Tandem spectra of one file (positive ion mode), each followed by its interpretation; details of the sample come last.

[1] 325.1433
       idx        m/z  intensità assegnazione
         1     80.948        142
         2     81.070         45    C6H9+
         3    167.086        402  C13H11+
         4    178.078         52
         5    179.086        310  C14H11+
         6    195.080        410 C14H11O+
         7    205.065        340  C15H9O+
         8    223.076        999 C15H11O2+
         9    224.079         41
        10    233.060        995
        11    234.063         51
        12    251.071        632 C16H11O3+
        13    251.107        454 C17H15O2+
        14    279.100         90 C18H15O3+
Assignment: Likely formula C20H20O4 ([M+H]+, ion C20H21O4+). It comes off at 4.4 min.
Chance of each structure for C20H20O4 [M+H]+: diethyl (E)-2,3-diphenylbut-2-enedioate, CCOC(=O)C(=C(C(=O)OCC)c1ccccc1)c1ccccc1 (0.34); something else (0.66)

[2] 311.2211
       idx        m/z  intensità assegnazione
         1     71.049        342   C4H7O+
         2     81.070        275    C6H9+
         3     89.060        153
         4     95.086        381   C7H11+
         5    107.086        189   C8H11+
         6    121.101        259   C9H13+
         7    137.096        999  C9H13O+
         8    149.097        276 C10H13O+
         9    181.159        243 C12H21O+
        10    233.191        375 C16H25O+
        11    251.202        168 C16H27O2+
        12    261.185        930 C17H25O2+
        13    279.196        226 C17H27O3+
        14    293.210        818 C18H29O3+
Assignment: Ion formula C18H31O4+; adduct and structure open. It comes off at 4.4 min.

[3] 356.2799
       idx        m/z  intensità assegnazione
         1     57.070        145    C4H9+
         2     67.055         83    C5H7+
         3     69.070         92    C5H9+
         4     71.049         87   C4H7O+
         5     73.029         90  C3H5O2+
         6     89.060         80
         7    109.101        129   C8H13+
         8    133.086        110
         9    137.096        358  C9H13O+
        10    199.073        111
        11    233.193         96
        12    261.185        796 C17H25O2+
        13    293.211        999 C18H29O3+
        14    315.189         98
Assignment: Likely formula C20H34O4 ([M+NH4]+, ion C20H38NO4+). It comes off at 4.4 min.

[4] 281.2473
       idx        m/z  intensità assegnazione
         1     55.055        380    C4H7+
         2     57.070        297    C4H9+
         3     67.055        290    C5H7+
         4     69.070        999    C5H9+
         5     81.070        627    C6H9+
         6     83.086        911   C6H11+
         7     95.086        529   C7H11+
         8     97.101        869   C7H13+
         9    109.101        360   C8H13+
        10    111.117        369   C8H15+
        11    121.101        361   C9H13+
        12    133.101        291  C10H13+
        13    245.227        328  C18H29+
        14    263.237        262 C18H31O+
Assignment: Ion formula C18H33O2+; adduct and structure open. Likely class: Fatty Acyls. It comes off at 4.4 min.

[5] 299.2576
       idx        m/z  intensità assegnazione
         1     55.055        345    C4H7+
         2     57.070        257    C4H9+
         3     67.055        316    C5H7+
         4     69.070        875    C5H9+
         5     81.070        584    C6H9+
         6     83.086        999   C6H11+
         7     95.086        667   C7H11+
         8     97.101        876   C7H13+
         9    109.101        370   C8H13+
        10    111.117        417   C8H15+
        11    121.101        315   C9H13+
        12    133.101        263  C10H13+
        13    149.133        260  C11H17+
        14    263.236        256 C18H31O+
Assignment: Ion formula C18H35O3+; adduct and structure open. It comes off at 4.4 min.

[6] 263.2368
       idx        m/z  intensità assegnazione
         1     67.055        199    C5H7+
         2     81.070        553    C6H9+
         3     83.086        110   C6H11+
         4     95.086        675   C7H11+
         5    109.101        532   C8H13+
         6    119.086        116   C9H11+
         7    121.101        271   C9H13+
         8    123.117        104   C9H15+
         9    135.117        242  C10H15+
        10    149.133        103  C11H17+
        11    163.149         92  C12H19+
        12    175.148         91  C13H19+
        13    245.226        489  C18H29+
        14    263.237        999 C18H31O+ (precursor)
Assignment: Ion formula C18H31O+; adduct and structure open. Likely class: Fatty Acyls. It comes off at 4.4 min.

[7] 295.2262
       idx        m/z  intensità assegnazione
         1     67.055        281    C5H7+
         2     71.086        531   C5H11+
         3     79.054        309    C6H7+
         4     81.070        485    C6H9+
         5     93.070        504    C7H9+
         6     95.086        399   C7H11+
         7     99.080        310  C6H11O+
         8    107.086        239   C8H11+
         9    109.101        239   C8H13+
        10    121.101        405   C9H13+
        11    135.117        582  C10H15+
        12    179.108        240
        13    179.143        999 C12H19O+
        14    277.216        572 C18H29O2+
Assignment: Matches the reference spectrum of FA 18:3;O: C18H30O3, ion [M+H]+. It comes off at 4.5 min.

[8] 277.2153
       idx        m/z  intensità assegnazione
         1     71.086        542   C5H11+
         2     79.054        517    C6H7+
         3     81.070        400    C6H9+
         4     93.070        882    C7H9+
         5     95.086        395   C7H11+
         6     99.081        283  C6H11O+
         7    107.086        473   C8H11+
         8    121.101        604   C9H13+
         9    133.102        314  C10H13+
        10    135.117        573  C10H15+
        11    179.143        600 C12H19O+
        12    219.175        706 C15H23O+
        13    235.170        293 C15H23O2+
        14    277.216        999 C18H29O2+ (precursor)
Assignment: Ion formula C18H29O2+; adduct and structure open. It comes off at 4.5 min.

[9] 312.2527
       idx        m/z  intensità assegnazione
         1     57.070         77    C4H9+
         2     60.045        289  C2H6NO+
         3     69.070        144    C5H9+
         4     81.070        120    C6H9+
         5     83.086        125   C6H11+
         6     95.086        135   C7H11+
         7     97.101        110   C7H13+
         8    109.101         83   C8H13+
         9    114.128         75  C7H16N+
        10    217.196         67  C16H25+
        11    235.206         77 C16H27O+
        12    252.232        125 C16H30NO+
        13    270.243        200 C16H32NO2+
        14    312.253        999 C18H34NO3+ (precursor)
Assignment: Ion formula C18H34NO3+; adduct and structure open. It comes off at 4.5 min.

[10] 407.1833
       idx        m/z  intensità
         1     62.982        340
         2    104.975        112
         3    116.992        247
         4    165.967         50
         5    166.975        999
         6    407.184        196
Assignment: No confident match or formula. It comes off at 4.5 min.

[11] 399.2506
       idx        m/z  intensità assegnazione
         1     55.055        333    C4H7+
         2     57.070        845 C4H9+ from *CCCC
         3     59.050         79   C3H7O+
         4     83.086        349   C6H11+
         5     98.984        178   H4O4P+
         6    101.096        485 C6H13O+ from *CCOCCCC
         7    125.000         76 C2H6O4P+
         8    143.010        179 C2H8O5P+
         9    199.073        999 C6H16O5P+
        10    299.161        347 C12H28O6P+ from *OP(=O)(OCCOCCCC)OCCOCCCC
        11    399.250         54 C18H40O7P+ (precursor)
Assignment: Tri(butoxyethyl)phosphate, CCCCOCCOP(=O)(OCCOCCCC)OCCOCCCC; C18H39O7P, [M+H]+. No standard was run. Likely class: Organic phosphoric acids and derivatives. It comes off at 4.5 min.
Chance of each structure for C18H39O7P [M+H]+: Tri(butoxyethyl)phosphate, CCCCOCCOP(=O)(OCCOCCCC)OCCOCCCC (0.97); something else (0.03)

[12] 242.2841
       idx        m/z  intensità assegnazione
         1     57.070        354    C4H9+
         2     71.086        279   C5H11+
         3     85.101        197   C6H13+
         4    102.091         23
         5    242.284        999 C16H36N+ (precursor)
Assignment: Ion formula C16H36N+; adduct and structure open. It comes off at 4.5 min.

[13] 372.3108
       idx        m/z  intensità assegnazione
         1     55.055        332    C4H7+
         2     57.070        522    C4H9+
         3     67.055        348    C5H7+
         4     69.070        833    C5H9+
         5     71.086        516   C5H11+
         6     81.070        654    C6H9+
         7     83.086        999   C6H11+
         8     95.086        700   C7H11+
         9     97.101        967   C7H13+
        10    109.101        437   C8H13+
        11    111.117        538   C8H15+
        12    121.101        267   C9H13+
        13    123.117        268   C9H15+
        14    319.300        428
Assignment: Likely formula C21H38O4 ([M+NH4]+, ion C21H42NO4+). It comes off at 4.6 min.

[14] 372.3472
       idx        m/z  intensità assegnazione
         1     55.055        283    C4H7+
         2     57.070        424    C4H9+
         3     67.055        244    C5H7+
         4     69.070        674    C5H9+
         5     71.086        359   C5H11+
         6     81.070        539    C6H9+
         7     83.086        897   C6H11+
         8     95.086        732   C7H11+
         9     97.101        999   C7H13+
        10    109.101        415   C8H13+
        11    111.117        523   C8H15+
        12    121.101        236   C9H13+
        13    123.117        255   C9H15+
        14    319.299        318
Assignment: Level 3: related to FA 22:1 amide, with +H2O2 (+34.0055 Da). Ion C22H46NO3+, neutral C22H45NO3. The link is tentative. It comes off at 4.6 min.

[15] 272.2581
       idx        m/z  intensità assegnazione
         1     57.070        273    C4H9+
         2     62.060        337  C2H8NO+
         3     67.055         58    C5H7+
         4     69.070         59    C5H9+
         5     71.086        202   C5H11+
         6     72.045        245  C3H6NO+
         7     81.070         45    C6H9+
         8     85.101        150   C6H13+
         9     90.055        190 C3H8NO2+
        10     95.085         61   C7H11+
        11    230.139         48
        12    244.263        429 C15H34NO+
        13    254.248        305 C16H32NO+
        14    272.258        999 C16H34NO2+ (precursor)
Assignment: Lipid: NAE 14:0 (C16H33NO2, [M+H]+). It comes off at 4.6 min.

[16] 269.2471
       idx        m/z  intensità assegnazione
         1     69.070        743    C5H9+
         2     81.070        215    C6H9+
         3     83.086        350   C6H11+
         4     95.086        361   C7H11+
         5     97.101        237   C7H13+
         6    107.086        228   C8H11+
         7    109.101        999   C8H13+
         8    111.117        204   C8H15+
         9    121.101        206   C9H13+
        10    123.117        738   C9H15+
        11    135.117        239  C10H15+
        12    137.133        351  C10H17+
        13    149.133        244
        14    163.148        214
Assignment: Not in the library, but it fragments like FA 16:1 offset by +14.0157 = +CH2. So [M+H]+ of C17H32O2. Reads as one more CH2 (methylated form or homolog). The link is tentative. It comes off at 4.6 min.

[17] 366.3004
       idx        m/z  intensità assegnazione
         1     71.086        239   C5H11+
         2     80.948         66
         3     81.070        105    C6H9+
         4     89.060        233
         5     95.086         94   C7H11+
         6     99.081         72  C6H11O+
         7    107.085         51   C8H11+
         8    109.101        123   C8H13+
         9    133.086         66
        10    195.123        222
        11    331.264        209 C22H35O2+
        12    348.290        697 C22H38NO2+
        13    349.273        999 C22H37O3+
        14    350.277         83
Assignment: Ion formula C22H40NO3+; adduct and structure open. It comes off at 4.6 min.

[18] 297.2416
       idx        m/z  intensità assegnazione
         1     57.070        123    C4H9+
         2     67.055        342    C5H7+
         3     69.070        158    C5H9+
         4     71.086        223   C5H11+
         5     81.070        721    C6H9+
         6     83.086        125   C6H11+
         7     93.070        126    C7H9+
         8     95.086        999   C7H11+
         9     99.080        157  C6H11O+
        10    109.101        502   C8H13+
        11    123.117        233   C9H15+
        12    147.117        144  C11H15+
        13    279.232        399 C18H31O2+
        14    297.241        121 C18H33O3+ (precursor)
Assignment: Ion formula C18H33O3+; adduct and structure open. It comes off at 4.6 min.

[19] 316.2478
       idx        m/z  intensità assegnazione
         1     81.070        211    C6H9+
         2     85.101        674   C6H13+
         3     95.086        363   C7H11+
         4     97.101        448   C7H13+
         5    107.086        302   C8H11+
         6    113.096        999  C7H13O+
         7    119.086        215   C9H11+
         8    125.096        583  C8H13O+
         9    137.096        240  C9H13O+
        10    165.128        264 C11H17O+
        11    169.122        210 C10H17O2+
        12    249.185        851 C16H25O2+
        13    267.195        302 C16H27O3+
        14    281.212        269 C17H29O3+
Assignment: Likely formula C17H30O4 ([M+NH4]+, ion C17H34NO4+). It comes off at 4.7 min.

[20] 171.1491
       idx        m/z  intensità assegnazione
         1     55.055         87    C4H7+
         2     72.045        586  C3H6NO+
         3     83.086        201   C6H11+
         4     89.071        785 C3H9N2O+
         5    100.112        527  C6H14N+
         6    130.061        463
         7    130.967         94
         8    147.945         43
         9    148.977        165
        10    171.149        999 C9H19N2O+ (precursor)
Assignment: Likely formula C9H18N2O ([M+H]+, ion C9H19N2O+). It comes off at 4.7 min.

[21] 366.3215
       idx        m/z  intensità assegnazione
         1     57.070        236    C4H9+
         2     71.086        221   C5H11+
         3     85.101        169   C6H13+
         4     89.060        999
         5    107.070         82 C4H11O3+
         6    133.086        442
         7    151.096         67 C6H15O4+
         8    177.112         98
         9    195.123        597 C8H19O5+
        10    349.296        220 C19H41O5+
Assignment: Likely formula C19H40O5 ([M+NH4]+, ion C19H44NO5+). It comes off at 4.7 min.
Chance of each structure for C19H40O5 [M+NH4]+: 2-[2-[2-(2-undecoxyethoxy)ethoxy]ethoxy]ethanol, CCCCCCCCCCCOCCOCCOCCOCCO (0.50); 2-[2-[2-[2-(9-methyldecoxy)ethoxy]ethoxy]ethoxy]ethanol, CC(C)CCCCCCCCOCCOCCOCCOCCO (0.04); something else (0.46)

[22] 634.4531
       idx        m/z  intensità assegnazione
         1     57.070         76 C4H9+ from *CCCC
         2     71.086        295 C5H11+ from *CCCCC
         3     85.101        244 C6H13+ from *CCCCCC
         4     87.044         89  C4H7O2+
         5     89.060        999 C4H9O2+ from *CCOCCO
         6    121.065        173   C8H9O+
         7    131.070         92 C6H11O3+
         8    133.086        639 C6H13O3+ from *CCOCCOCCO
         9    149.096         68 C10H13O+
        10    165.091         90 C10H13O2+
        11    177.112        221 C8H17O4+ from *CCOCCOCCOCCO
        12    247.207        181 C17H27O+ from *CCOc1ccc(CCCCCCCCC)cc1
        13    291.060         51
        14    291.231        279 C19H31O2+ from *CCOCCOc1ccc(CCCCCCCCC)cc1
Assignment: [M+NH4]+, C33H60O10, CCCCCCCCCc1ccc(OCCOCCOCCOCCOCCOCCOCCOCCOCCO)cc1, Nonoxynol-9 [level 2]. It comes off at 4.7 min.

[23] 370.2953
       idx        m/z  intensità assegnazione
         1     57.070        288    C4H9+
         2     71.086        614   C5H11+
         3     81.070         49    C6H9+
         4     85.101        354   C6H13+
         5     89.060        537
         6     93.070         73    C7H9+
         7     95.086        126   C7H11+
         8    109.101         57   C8H13+
         9    121.065        739   C8H9O+
        10    133.086        232
        11    139.076         51 C8H11O2+
        12    165.091        537 C10H13O2+
        13    184.095         67
        14    227.128        999 C12H19O4+
Assignment: Likely formula C21H36O4 ([M+NH4]+, ion C21H40NO4+). Likely class: Phenol ethers. It comes off at 4.8 min.
Chance of each structure for C21H36O4 [M+NH4]+: CCCCCCC(C)(C)c1ccc(OCCOCCOCCO)cc1 (0.30); something else (0.70)

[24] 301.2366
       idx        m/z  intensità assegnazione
         1     67.055        380    C5H7+
         2     69.070        491    C5H9+
         3     81.070        715    C6H9+
         4     83.086        397   C6H11+
         5     95.085        700   C7H11+
         6     97.101        311   C7H13+
         7    109.101        436   C8H13+
         8    121.101        535   C9H13+
         9    123.117        453   C9H15+
        10    135.117        467  C10H15+
        11    149.133        396  C11H17+
        12    205.195        747  C15H25+
        13    223.205        557 C15H27O+
        14    301.238        999 C17H33O4+ (precursor)
Assignment: Likely formula C17H32O4 ([M+H]+, ion C17H33O4+). It comes off at 4.8 min.

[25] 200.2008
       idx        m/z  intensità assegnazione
         1     55.055        183    C4H7+
         2     57.070         72    C4H9+
         3     69.070        238    C5H9+
         4     70.065        211   C4H8N+
         5     74.097         95  C4H12N+
         6     83.086        171   C6H11+
         7     84.081        273  C5H10N+
         8     97.101         98   C7H13+
         9    128.951         94
        10    131.974         68
        11    146.962         83
        12    149.985         39
        13    182.190         62 C12H24N+
        14    200.201        999 C12H26NO+ (precursor)
Assignment: Ion formula C12H26NO+; adduct and structure open. It comes off at 4.9 min.

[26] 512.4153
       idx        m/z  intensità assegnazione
         1     56.927         43
         2     71.086         53   C5H11+
         3     80.948         72
         4     83.948         49
         5     89.060        999  C4H9O2+
         6    133.086        856 C6H13O3+
         7    143.080         45
         8    177.112        207 C8H17O4+
         9    248.287         52
        10    248.933         62
        11    327.201        425 C14H31O8+
        12    370.255         56
Assignment: Likely formula C26H54O8 ([M+NH4]+, ion C26H58NO8+). It comes off at 4.9 min.
Chance of each structure for C26H54O8 [M+NH4]+: Dodecylheptaglycol, CCCCCCCCCCCCOCCOCCOCCOCCOCCOCCOCCO (0.30); CCCCCCCCCCC(C)OCCOCCOCCOCCOCCOCCOCCO (in silico) (0.05); something else (0.65)

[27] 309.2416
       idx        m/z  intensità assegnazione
         1     67.055        349    C5H7+
         2     79.054        187    C6H7+
         3     81.070        352    C6H9+
         4     83.086        211   C6H11+
         5     93.070        301    C7H9+
         6     95.086        356   C7H11+
         7    107.086        273   C8H11+
         8    109.101        207   C8H13+
         9    121.101        811   C9H13+
        10    135.117        577  C10H15+
        11    149.133        258  C11H17+
        12    151.112        194 C10H15O+
        13    165.128        221 C11H17O+
        14    277.216        999 C18H29O2+
Assignment: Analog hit: FA 18:1;O methyl ester | [M+H-H2O]+ | delta +13.9793 | +O -H2. Ion formula C19H33O3+. The link is tentative. It comes off at 4.9 min.

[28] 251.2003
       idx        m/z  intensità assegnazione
         1     55.018        378   C3H3O+
         2     55.055        343    C4H7+
         3     67.055        390    C5H7+
         4     81.070        544    C6H9+
         5     85.101        341   C6H13+
         6     93.070        416    C7H9+
         7     95.086        460   C7H11+
         8    107.085        326   C8H11+
         9    109.101        414   C8H13+
        10    113.096        471  C7H13O+
        11    121.101        424   C9H13+
        12    125.096        999  C8H13O+
        13    135.117        293  C10H15+
        14    251.200        496 C16H27O2+ (precursor)
Assignment: Ion formula C16H27O2+; adduct and structure open. It comes off at 4.9 min.

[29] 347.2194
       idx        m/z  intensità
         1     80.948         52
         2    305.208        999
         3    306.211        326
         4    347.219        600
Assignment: No annotation. It comes off at 4.9 min.

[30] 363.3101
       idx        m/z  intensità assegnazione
         1     57.070        548    C4H9+
         2     71.086        263   C5H11+
         3     80.948        199
         4     82.945         60
         5     83.086         56   C6H11+
         6     85.101        103   C6H13+
         7     89.060        999
         8     90.977        257
         9    107.070         70 C4H11O3+
        10    133.086        463
        11    149.023        210
        12    151.097         77 C6H15O4+
        13    158.965         85
        14    195.122        206 C8H19O5+
Assignment: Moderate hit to 3,6,9,12-Tetraoxatetracosan-1-ol, CCCCCCCCCCCCOCCOCCOCCOCCO; C20H42O5 as [M+H]+. The formula is firmer than the structure. Branching and double-bond position are not determined by this spectrum. It comes off at 5.0 min.

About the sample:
Source given for the study: environmental samples
MS platform: Q Exactive
Preparation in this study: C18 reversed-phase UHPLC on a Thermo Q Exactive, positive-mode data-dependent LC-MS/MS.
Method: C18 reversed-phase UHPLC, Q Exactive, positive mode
Project: EMP 500 Metabolomics
